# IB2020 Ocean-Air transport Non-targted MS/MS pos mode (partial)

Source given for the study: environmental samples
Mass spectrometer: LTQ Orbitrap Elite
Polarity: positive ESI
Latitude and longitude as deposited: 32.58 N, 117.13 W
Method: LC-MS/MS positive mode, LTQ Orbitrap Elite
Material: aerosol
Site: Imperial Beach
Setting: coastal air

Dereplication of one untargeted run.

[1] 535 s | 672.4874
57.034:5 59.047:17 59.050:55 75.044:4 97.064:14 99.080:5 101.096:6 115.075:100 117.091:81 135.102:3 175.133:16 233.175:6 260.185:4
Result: Ion C33H70NO12+, likely [M+NH4]+ of C33H66O12; structure open. Confidence 0.93.
Peaks: 260.185 = C13H26NO4+; 233.175 = C12H25O4+; 175.133 = C9H19O3+; 117.091 = C6H13O2+; 115.075 = C6H11O2+; 101.096 = C6H13O+; 99.080 = C6H11O+; 97.064 = C6H9O+; 59.050 = C3H7O+; 57.034 = C3H5O+

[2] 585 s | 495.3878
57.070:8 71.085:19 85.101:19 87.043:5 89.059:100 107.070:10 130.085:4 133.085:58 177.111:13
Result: The ion is C26H55O8+. Class: Organooxygen compounds. Confidence 0.99.
Peaks: 177.111 = C8H17O4+; 133.085 = C6H13O3+; 107.070 = C4H11O3+; 89.059 = C4H9O2+; 87.043 = C4H7O2+; 85.101 = C6H13+; 71.085 = C5H11+; 57.070 = C4H9+

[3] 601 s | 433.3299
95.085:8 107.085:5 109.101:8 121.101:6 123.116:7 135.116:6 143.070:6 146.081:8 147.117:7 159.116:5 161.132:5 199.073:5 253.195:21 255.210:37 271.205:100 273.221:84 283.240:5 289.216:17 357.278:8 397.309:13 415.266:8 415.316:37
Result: Ion C27H45O4+, likely [M+H]+ of C27H44O4; structure open. Confidence 0.93.
Peaks: 397.309 = C27H41O2+ (loss of 2 H2O); 357.278 = C24H37O2+ (loss of C3H8O2); 289.216 = C19H29O2+; 283.240 = C21H31+; 273.221 = C19H29O+; 271.205 = C19H27O+; 255.210 = C19H27+; 161.132 = C12H17+; 159.116 = C12H15+; 147.117 = C11H15+; 143.070 = C7H11O3+; 135.116 = C10H15+; 123.116 = C9H15+; 121.101 = C9H13+; 109.101 = C8H13+; 107.085 = C8H11+; 95.085 = C7H11+

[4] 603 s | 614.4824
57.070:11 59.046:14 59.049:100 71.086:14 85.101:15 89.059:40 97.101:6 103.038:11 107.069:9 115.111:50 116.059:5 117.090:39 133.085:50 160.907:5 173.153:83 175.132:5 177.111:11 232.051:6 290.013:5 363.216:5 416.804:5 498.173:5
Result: Ion C31H68NO10+, likely [M+NH4]+ of C31H64O10; structure open. Class: Organooxygen compounds. Confidence 0.96.
Peaks: 177.111 = C8H17O4+; 175.132 = C9H19O3+; 173.153 = C10H21O2+; 133.085 = C6H13O3+; 117.090 = C6H13O2+; 115.111 = C7H15O+; 107.069 = C4H11O3+; 103.038 = C4H7O3+; 97.101 = C7H13+; 89.059 = C4H9O2+; 85.101 = C6H13+; 71.086 = C5H11+; 59.049 = C3H7O+; 57.070 = C4H9+

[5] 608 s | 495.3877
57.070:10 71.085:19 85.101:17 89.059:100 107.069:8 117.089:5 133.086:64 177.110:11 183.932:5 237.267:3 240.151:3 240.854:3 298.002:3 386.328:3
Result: Ion C26H55O8+, likely [M+H]+ of C26H54O8; structure open. Class: Organooxygen compounds. Confidence 0.96.
Peaks: 133.086 = C6H13O3+; 107.069 = C4H11O3+; 89.059 = C4H9O2+; 85.101 = C6H13+; 71.085 = C5H11+; 57.070 = C4H9+
Ranked candidates for C26H54O8 [M+H]+: Dodecylheptaglycol, CCCCCCCCCCCCOCCOCCOCCOCCOCCOCCOCCO 50%; none of these 50%

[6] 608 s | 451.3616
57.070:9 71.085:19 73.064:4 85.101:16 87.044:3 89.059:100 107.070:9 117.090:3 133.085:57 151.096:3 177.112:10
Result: Level 3: related to the [M+H]+ ion of Laureth-5, CCCCCCCCCCCCOCCOCCOCCOCCOCCO, with +C2H4O (+44.0262 Da). Ion C24H51O7+, neutral C24H50O7. The formula is firmer than the structure.
Peaks: 151.096 = C6H15O4+; 117.090 = C6H13O2+; 87.044 = C4H7O2+; 85.101 = C6H13+; 73.064 = C4H9O+; 71.085 = C5H11+; 57.070 = C4H9+

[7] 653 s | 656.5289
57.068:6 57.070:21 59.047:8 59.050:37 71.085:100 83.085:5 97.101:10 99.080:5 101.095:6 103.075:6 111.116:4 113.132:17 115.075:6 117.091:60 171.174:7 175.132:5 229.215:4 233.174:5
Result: Ion C34H74NO10+, likely [M+NH4]+ of C34H70O10; structure open. Class: Organooxygen compounds. Confidence 0.95.
Peaks: 233.174 = C12H25O4+; 175.132 = C9H19O3+; 171.174 = C11H23O+; 117.091 = C6H13O2+; 115.075 = C6H11O2+; 113.132 = C8H17+; 111.116 = C8H15+; 103.075 = C5H11O2+; 101.095 = C6H13O+; 99.080 = C6H11O+; 97.101 = C7H13+; 83.085 = C6H11+; 71.085 = C5H11+; 59.050 = C3H7O+; 57.070 = C4H9+

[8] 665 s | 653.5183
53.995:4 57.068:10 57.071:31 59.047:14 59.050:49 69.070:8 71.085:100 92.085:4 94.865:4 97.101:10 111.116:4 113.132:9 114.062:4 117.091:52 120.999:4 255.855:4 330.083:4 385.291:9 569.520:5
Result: The ion is C35H73O10+. Another ion of the same compound would help confirm this. Confidence 0.93.
Peaks: 117.091 = C6H13O2+; 113.132 = C8H17+; 111.116 = C8H15+; 97.101 = C7H13+; 71.085 = C5H11+; 69.070 = C5H9+; 59.050 = C3H7O+; 57.071 = C4H9+

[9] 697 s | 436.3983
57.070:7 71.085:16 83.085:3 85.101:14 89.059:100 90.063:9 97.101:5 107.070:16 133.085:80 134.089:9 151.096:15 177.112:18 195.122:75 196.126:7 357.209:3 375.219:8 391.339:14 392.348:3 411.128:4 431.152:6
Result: Ion C24H54NO5+, likely [M+NH4]+ of C24H50O5; structure open. Class: Organooxygen compounds. Confidence 0.97.
Peaks: 195.122 = C8H19O5+; 151.096 = C6H15O4+; 107.070 = C4H11O3+; 97.101 = C7H13+; 85.101 = C6H13+; 71.085 = C5H11+; 57.070 = C4H9+
Ranked candidates for C24H50O5 [M+NH4]+: 2-[2-[2-(2-hexadecoxyethoxy)ethoxy]ethoxy]ethanol, CCCCCCCCCCCCCCCCOCCOCCOCCOCCO 51%; none of these 49%

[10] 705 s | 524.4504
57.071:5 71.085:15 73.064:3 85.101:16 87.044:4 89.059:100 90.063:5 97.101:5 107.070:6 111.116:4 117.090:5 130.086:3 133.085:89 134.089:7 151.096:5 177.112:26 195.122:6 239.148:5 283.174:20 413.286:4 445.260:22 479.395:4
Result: Ion C28H62NO7+, likely [M+NH4]+ of C28H58O7; structure open. Class: Organooxygen compounds. Confidence 0.96.
Peaks: 283.174 = C12H27O7+; 239.148 = C10H23O6+; 195.122 = C8H19O5+; 151.096 = C6H15O4+; 117.090 = C6H13O2+; 111.116 = C8H15+; 107.070 = C4H11O3+; 97.101 = C7H13+; 87.044 = C4H7O2+; 85.101 = C6H13+; 71.085 = C5H11+; 57.071 = C4H9+
Ranked candidates for C28H58O7 [M+NH4]+: CCCCCCCCCCCCCCCCOCCOCCOCCOCCOCCOCCO 44%; none of these 56%
